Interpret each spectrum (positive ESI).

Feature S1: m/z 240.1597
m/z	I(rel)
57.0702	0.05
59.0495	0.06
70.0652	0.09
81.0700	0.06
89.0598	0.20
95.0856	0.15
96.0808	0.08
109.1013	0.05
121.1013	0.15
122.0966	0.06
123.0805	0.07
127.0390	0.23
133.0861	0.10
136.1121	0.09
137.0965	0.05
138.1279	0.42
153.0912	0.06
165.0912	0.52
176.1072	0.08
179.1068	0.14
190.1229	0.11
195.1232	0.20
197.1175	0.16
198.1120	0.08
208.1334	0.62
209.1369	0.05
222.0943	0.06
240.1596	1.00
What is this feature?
Ion formula C13H22NO3+; adduct and structure open. (p = 0.99). RT = 37 s.
Peak formulas, by exact mass: 57.0702 C4H9+; 59.0495 C3H7O+; 70.0652 C4H8N+; 81.0700 C6H9+; 95.0856 C7H11+; 96.0808 C6H10N+; 109.1013 C8H13+; 121.1013 C9H13+; 122.0966 C8H12N+; 123.0805 C8H11O+; 127.0390 C6H7O3+; 136.1121 C9H14N+; 137.0965 C9H13O+; 138.1279 C9H16N+; 153.0912 C9H13O2+; 165.0912 C10H13O2+; 176.1072 C11H14NO+; 179.1068 C11H15O2+; 190.1229 C12H16NO+; 197.1175 C11H17O3+; 198.1120 C10H16NO3+; 208.1334 C12H18NO2+; 240.1596 C13H22NO3+ (precursor)

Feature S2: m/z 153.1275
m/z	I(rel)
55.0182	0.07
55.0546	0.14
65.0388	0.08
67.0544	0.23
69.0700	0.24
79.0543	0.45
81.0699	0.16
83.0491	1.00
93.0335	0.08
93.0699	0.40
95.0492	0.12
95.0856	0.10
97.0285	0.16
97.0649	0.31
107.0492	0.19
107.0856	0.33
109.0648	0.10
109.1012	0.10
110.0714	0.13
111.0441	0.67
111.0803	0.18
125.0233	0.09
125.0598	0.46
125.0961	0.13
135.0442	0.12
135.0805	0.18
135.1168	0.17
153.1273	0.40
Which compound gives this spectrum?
Ion formula C10H17O+; adduct and structure open. (p = 1.00). RT = 5 s.
Peak formulas, by exact mass: 55.0182 C3H3O+; 55.0546 C4H7+; 65.0388 C5H5+; 67.0544 C5H7+; 69.0700 C5H9+; 79.0543 C6H7+; 81.0699 C6H9+; 83.0491 C5H7O+; 93.0699 C7H9+; 95.0492 C6H7O+; 95.0856 C7H11+; 97.0649 C6H9O+; 107.0856 C8H11+; 109.0648 C7H9O+; 109.1012 C8H13+; 111.0803 C7H11O+; 125.0961 C8H13O+; 135.1168 C10H15+; 153.1273 C10H17O+ (precursor)

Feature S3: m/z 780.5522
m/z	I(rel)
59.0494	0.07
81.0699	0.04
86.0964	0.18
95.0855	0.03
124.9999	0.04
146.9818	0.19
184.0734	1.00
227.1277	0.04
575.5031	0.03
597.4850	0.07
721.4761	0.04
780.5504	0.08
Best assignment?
Ion formula C44H79NO8P+; adduct and structure open. (p = 1.00). RT = 718 s.
Peak formulas, by exact mass: 59.0494 C3H7O+; 86.0964 C5H12N+; 124.9999 C2H6O4P+; 184.0734 C5H15NO4P+; 597.4850 C32H70O7P+; 780.5504 C44H79NO8P+ (precursor)

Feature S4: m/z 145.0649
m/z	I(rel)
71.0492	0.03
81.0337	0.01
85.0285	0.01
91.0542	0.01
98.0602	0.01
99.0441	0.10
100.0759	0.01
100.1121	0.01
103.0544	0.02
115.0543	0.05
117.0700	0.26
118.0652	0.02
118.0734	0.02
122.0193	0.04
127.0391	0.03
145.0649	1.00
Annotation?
Ion formula C10H9O+; adduct and structure open. (p = 1.00). RT = 148 s.
Peak formulas, by exact mass: 91.0542 C7H7+; 103.0544 C8H7+; 115.0543 C9H7+; 117.0700 C9H9+; 145.0649 C10H9O+ (precursor)

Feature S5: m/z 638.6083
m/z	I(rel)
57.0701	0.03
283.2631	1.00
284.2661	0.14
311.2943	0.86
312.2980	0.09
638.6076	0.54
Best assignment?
Ion formula C40H80NO4+; adduct and structure open. (p = 0.95). RT = 706 s.
Peak formulas, by exact mass: 283.2631 C18H35O2+; 311.2943 C20H39O2+; 638.6076 C40H80NO4+ (precursor)

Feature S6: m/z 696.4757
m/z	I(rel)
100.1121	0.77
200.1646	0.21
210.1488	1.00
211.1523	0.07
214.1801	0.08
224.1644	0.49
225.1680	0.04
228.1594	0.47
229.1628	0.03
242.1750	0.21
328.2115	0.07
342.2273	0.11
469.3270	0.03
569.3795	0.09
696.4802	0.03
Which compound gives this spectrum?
Ion formula C37H66N3O9+; adduct and structure open. Likely class: Peptidomimetics. (p = 0.96). RT = 498 s.
Peak formulas, by exact mass: 100.1121 C6H14N+; 200.1646 C11H22NO2+; 210.1488 C12H20NO2+; 214.1801 C12H24NO2+; 224.1644 C13H22NO2+; 228.1594 C12H22NO3+; 242.1750 C13H24NO3+; 328.2115 C17H30NO5+; 342.2273 C18H32NO5+; 569.3795 C30H53N2O8+; 696.4802 C37H66N3O9+ (precursor)

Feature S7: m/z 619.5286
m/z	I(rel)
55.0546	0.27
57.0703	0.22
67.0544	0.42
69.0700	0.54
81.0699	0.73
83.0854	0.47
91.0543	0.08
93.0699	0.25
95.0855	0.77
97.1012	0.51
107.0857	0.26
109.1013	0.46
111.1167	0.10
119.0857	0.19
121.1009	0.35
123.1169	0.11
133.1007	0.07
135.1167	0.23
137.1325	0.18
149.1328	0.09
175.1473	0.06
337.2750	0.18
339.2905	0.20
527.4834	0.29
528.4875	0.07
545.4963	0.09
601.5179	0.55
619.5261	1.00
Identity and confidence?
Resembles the [M+H]+ spectrum of DG 36:2 (m/z 621.5453); the precursor differs by -H2. Formula C39H70O5, [M+H]+. Likely change: two fewer hydrogens (one more ring or double bond). The link is tentative. RT = 698 s.
Peak formulas, by exact mass: 55.0546 C4H7+; 57.0703 C4H9+; 67.0544 C5H7+; 69.0700 C5H9+; 81.0699 C6H9+; 83.0854 C6H11+; 91.0543 C7H7+; 93.0699 C7H9+; 95.0855 C7H11+; 97.1012 C7H13+; 107.0857 C8H11+; 109.1013 C8H13+; 111.1167 C8H15+; 119.0857 C9H11+; 121.1009 C9H13+; 123.1169 C9H15+; 133.1007 C10H13+; 135.1167 C10H15+; 137.1325 C10H17+; 149.1328 C11H17+; 175.1473 C13H19+; 619.5261 C39H71O5+ (precursor)

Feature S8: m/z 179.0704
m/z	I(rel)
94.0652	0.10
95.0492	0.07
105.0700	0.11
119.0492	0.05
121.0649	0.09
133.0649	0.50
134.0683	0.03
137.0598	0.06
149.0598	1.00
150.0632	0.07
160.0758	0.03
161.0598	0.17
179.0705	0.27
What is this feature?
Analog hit: Vanillin | COc1cc(C=O)ccc1O | [M+H]+ | delta +26.0157 | +C2H2. Ion C10H11O3+, neutral C10H10O3. The formula is firmer than the structure. RT = 112 s.
Peak formulas, by exact mass: 95.0492 C6H7O+; 105.0700 C8H9+; 121.0649 C8H9O+; 133.0649 C9H9O+; 137.0598 C8H9O2+; 149.0598 C9H9O2+; 161.0598 C10H9O2+; 179.0705 C10H11O3+ (precursor)

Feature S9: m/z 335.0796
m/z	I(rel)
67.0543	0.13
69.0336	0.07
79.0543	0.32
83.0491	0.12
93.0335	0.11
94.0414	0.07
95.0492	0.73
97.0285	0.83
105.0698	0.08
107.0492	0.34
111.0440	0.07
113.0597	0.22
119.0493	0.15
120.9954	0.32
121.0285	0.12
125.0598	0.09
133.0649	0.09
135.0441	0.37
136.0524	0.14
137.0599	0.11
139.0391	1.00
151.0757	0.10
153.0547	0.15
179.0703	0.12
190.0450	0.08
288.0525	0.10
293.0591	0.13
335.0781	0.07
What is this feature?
Ion C13H19O8S+; neutral C13H18O8S, RDBE 5; structure open. RT = 43 s.
Peak formulas, by exact mass: 67.0543 C5H7+; 69.0336 C4H5O+; 79.0543 C6H7+; 83.0491 C5H7O+; 93.0335 C6H5O+; 95.0492 C6H7O+; 97.0285 C5H5O2+; 105.0698 C8H9+; 107.0492 C7H7O+; 111.0440 C6H7O2+; 113.0597 C6H9O2+; 119.0493 C8H7O+; 120.9954 C3H5O3S+; 121.0285 C7H5O2+; 125.0598 C7H9O2+; 133.0649 C9H9O+; 135.0441 C8H7O2+; 136.0524 C8H8O2+•; 137.0599 C8H9O2+; 139.0391 C7H7O3+; 151.0757 C9H11O2+; 153.0547 C8H9O3+; 179.0703 C10H11O3+; 335.0781 C13H19O8S+ (precursor)

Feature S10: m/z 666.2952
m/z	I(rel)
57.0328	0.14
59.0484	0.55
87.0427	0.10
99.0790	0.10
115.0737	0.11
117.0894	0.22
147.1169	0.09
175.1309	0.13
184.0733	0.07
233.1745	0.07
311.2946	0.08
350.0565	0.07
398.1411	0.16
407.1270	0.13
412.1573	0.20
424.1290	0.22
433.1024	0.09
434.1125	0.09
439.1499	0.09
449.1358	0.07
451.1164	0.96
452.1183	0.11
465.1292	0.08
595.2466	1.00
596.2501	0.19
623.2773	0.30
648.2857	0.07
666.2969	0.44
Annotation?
Level 4: C35H36FN9O4 | [M+H]+. RT = 520 s.
Peak formulas, by exact mass: 57.0328 C3H5O+; 59.0484 C3H7O+; 147.1169 C11H15+; 233.1745 C12H25O4+; 451.1164 C24H15N6O4+; 595.2466 C33H32FN6O4+; 648.2857 C35H35FN9O3+; 666.2969 C35H37FN9O4+ (precursor)

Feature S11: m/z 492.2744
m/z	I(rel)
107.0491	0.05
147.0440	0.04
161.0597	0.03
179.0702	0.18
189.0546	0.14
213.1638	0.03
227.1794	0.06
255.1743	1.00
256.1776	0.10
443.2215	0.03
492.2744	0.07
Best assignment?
Tentative composition C30H38NO5+. (p = 0.59). RT = 503 s.
Peak formulas, by exact mass: 107.0491 C7H7O+; 147.0440 C9H7O2+; 179.0702 C10H11O3+; 189.0546 C11H9O3+; 227.1794 C17H23+; 255.1743 C18H23O+; 492.2744 C30H38NO5+ (precursor)

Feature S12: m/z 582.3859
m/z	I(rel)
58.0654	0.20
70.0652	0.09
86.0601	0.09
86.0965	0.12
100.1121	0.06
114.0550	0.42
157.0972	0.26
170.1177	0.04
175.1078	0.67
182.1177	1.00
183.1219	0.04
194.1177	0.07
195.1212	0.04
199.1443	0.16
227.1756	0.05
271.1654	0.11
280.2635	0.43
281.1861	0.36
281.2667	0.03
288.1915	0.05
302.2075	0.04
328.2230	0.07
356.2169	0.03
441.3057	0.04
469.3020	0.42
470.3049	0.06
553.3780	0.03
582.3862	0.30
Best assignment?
C29H52N5O7+; most likely C29H51N5O7 as [M+H]+. No structure assigned. Likely class: Peptidomimetics. (p = 0.99). RT = 336 s.
Peak formulas, by exact mass: 58.0654 C3H8N+; 70.0652 C4H8N+; 86.0601 C4H8NO+; 86.0965 C5H12N+; 100.1121 C6H14N+; 114.0550 C5H8NO2+; 157.0972 C7H13N2O2+; 175.1078 C7H15N2O3+; 182.1177 C10H16NO2+; 194.1177 C11H16NO2+; 199.1443 C10H19N2O2+; 227.1756 C12H23N2O2+; 271.1654 C13H23N2O4+; 280.2635 C18H34NO+; 281.1861 C15H25N2O3+; 288.1915 C13H26N3O4+; 328.2230 C16H30N3O4+; 469.3020 C23H41N4O6+; 582.3862 C29H52N5O7+ (precursor)

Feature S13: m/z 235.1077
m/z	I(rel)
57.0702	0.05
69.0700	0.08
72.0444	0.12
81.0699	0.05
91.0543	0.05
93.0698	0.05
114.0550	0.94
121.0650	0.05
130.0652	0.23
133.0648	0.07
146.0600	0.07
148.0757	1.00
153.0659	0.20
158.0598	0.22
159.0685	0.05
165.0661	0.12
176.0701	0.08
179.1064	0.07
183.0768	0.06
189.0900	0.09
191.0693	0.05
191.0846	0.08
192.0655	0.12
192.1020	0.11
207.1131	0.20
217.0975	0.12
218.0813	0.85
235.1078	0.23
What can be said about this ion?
C12H15N2O3+; most likely C12H14N2O3 as [M+H]+. No structure assigned. (p = 0.75). RT = 165 s.
Chance of each structure for C12H14N2O3 [M+H]+: N-[3-(2-formamidophenyl)-3-oxopropyl]acetamide, CC(=O)NCCC(=O)c1ccccc1NC=O, p=38%; something else, p=62%
Peak formulas, by exact mass: 57.0702 C4H9+; 69.0700 C5H9+; 72.0444 C3H6NO+; 81.0699 C6H9+; 91.0543 C7H7+; 93.0698 C7H9+; 114.0550 C5H8NO2+; 121.0650 C8H9O+; 130.0652 C9H8N+; 133.0648 C9H9O+; 146.0600 C9H8NO+; 148.0757 C9H10NO+; 153.0659 C7H9N2O2+; 158.0598 C10H8NO+; 165.0661 C8H9N2O2+; 176.0701 C10H10NO2+; 179.1064 C11H15O2+; 183.0768 C8H11N2O3+; 192.0655 C10H10NO3+; 192.1020 C11H14NO2+; 207.1131 C11H15N2O2+; 217.0975 C12H13N2O2+; 218.0813 C12H12NO3+; 235.1078 C12H15N2O3+ (precursor)

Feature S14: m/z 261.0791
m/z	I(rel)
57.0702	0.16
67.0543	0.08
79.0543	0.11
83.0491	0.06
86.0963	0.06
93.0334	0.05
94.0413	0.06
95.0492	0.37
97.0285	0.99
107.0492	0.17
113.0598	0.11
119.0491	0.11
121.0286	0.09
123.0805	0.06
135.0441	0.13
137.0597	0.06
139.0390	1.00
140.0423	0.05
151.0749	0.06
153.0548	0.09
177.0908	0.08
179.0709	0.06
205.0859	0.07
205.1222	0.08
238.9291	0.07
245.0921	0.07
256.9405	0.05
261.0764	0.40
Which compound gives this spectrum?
Best formula C11H16O5S as [M+H]+; not identified further. RT = 56 s.
Peak formulas, by exact mass: 57.0702 C4H9+; 67.0543 C5H7+; 79.0543 C6H7+; 83.0491 C5H7O+; 93.0334 C6H5O+; 95.0492 C6H7O+; 97.0285 C5H5O2+; 107.0492 C7H7O+; 113.0598 C6H9O2+; 119.0491 C8H7O+; 121.0286 C7H5O2+; 123.0805 C8H11O+; 135.0441 C8H7O2+; 137.0597 C8H9O2+; 139.0390 C7H7O3+; 151.0749 C9H11O2+; 153.0548 C8H9O3+; 177.0908 C11H13O2+; 179.0709 C10H11O3+; 261.0764 C11H17O5S+ (precursor)

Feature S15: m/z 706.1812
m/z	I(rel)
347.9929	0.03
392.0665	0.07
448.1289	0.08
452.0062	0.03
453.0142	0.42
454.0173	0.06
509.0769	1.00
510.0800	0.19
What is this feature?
Formula only (level 4): C27H30F3N5O14, [M+H]+. RT = 268 s

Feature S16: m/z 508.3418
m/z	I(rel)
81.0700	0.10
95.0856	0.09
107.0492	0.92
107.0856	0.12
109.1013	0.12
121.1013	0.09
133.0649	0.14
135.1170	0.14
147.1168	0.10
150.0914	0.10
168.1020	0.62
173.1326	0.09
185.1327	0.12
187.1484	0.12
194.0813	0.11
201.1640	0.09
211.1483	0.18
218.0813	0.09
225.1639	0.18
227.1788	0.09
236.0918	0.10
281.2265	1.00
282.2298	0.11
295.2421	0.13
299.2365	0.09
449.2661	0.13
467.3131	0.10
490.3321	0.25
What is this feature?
The ion is best explained as C32H46NO4+. RT = 441 s.
Peak formulas, by exact mass: 81.0700 C6H9+; 95.0856 C7H11+; 107.0492 C7H7O+; 107.0856 C8H11+; 109.1013 C8H13+; 121.1013 C9H13+; 133.0649 C9H9O+; 135.1170 C10H15+; 147.1168 C11H15+; 150.0914 C9H12NO+; 168.1020 C9H14NO2+; 173.1326 C13H17+; 185.1327 C14H17+; 187.1484 C14H19+; 194.0813 C10H12NO3+; 201.1640 C15H21+; 211.1483 C16H19+; 218.0813 C12H12NO3+; 225.1639 C17H21+; 227.1788 C17H23+; 236.0918 C12H14NO4+; 281.2265 C21H29+; 295.2421 C22H31+; 299.2365 C21H31O+; 490.3321 C32H44NO3+

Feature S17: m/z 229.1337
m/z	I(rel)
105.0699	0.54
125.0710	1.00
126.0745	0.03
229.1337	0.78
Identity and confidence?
C14H17N2O+; most likely C14H16N2O as [M+H]+. No structure assigned. (p = 0.88). RT = 224 s.
Peak formulas, by exact mass: 105.0699 C8H9+; 125.0710 C6H9N2O+; 229.1337 C14H17N2O+ (precursor)

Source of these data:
MS platform: Q Exactive
Study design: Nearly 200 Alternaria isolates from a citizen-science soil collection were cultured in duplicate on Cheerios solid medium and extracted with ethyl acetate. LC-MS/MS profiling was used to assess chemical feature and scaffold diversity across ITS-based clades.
Sample metadata: run type: pooled QC; method: C18 reverse phase, positive ESI, Q Exactive
Study: Chemical and Genetic Fungal Diversity
Tags: LCMS, ALTERNARIA
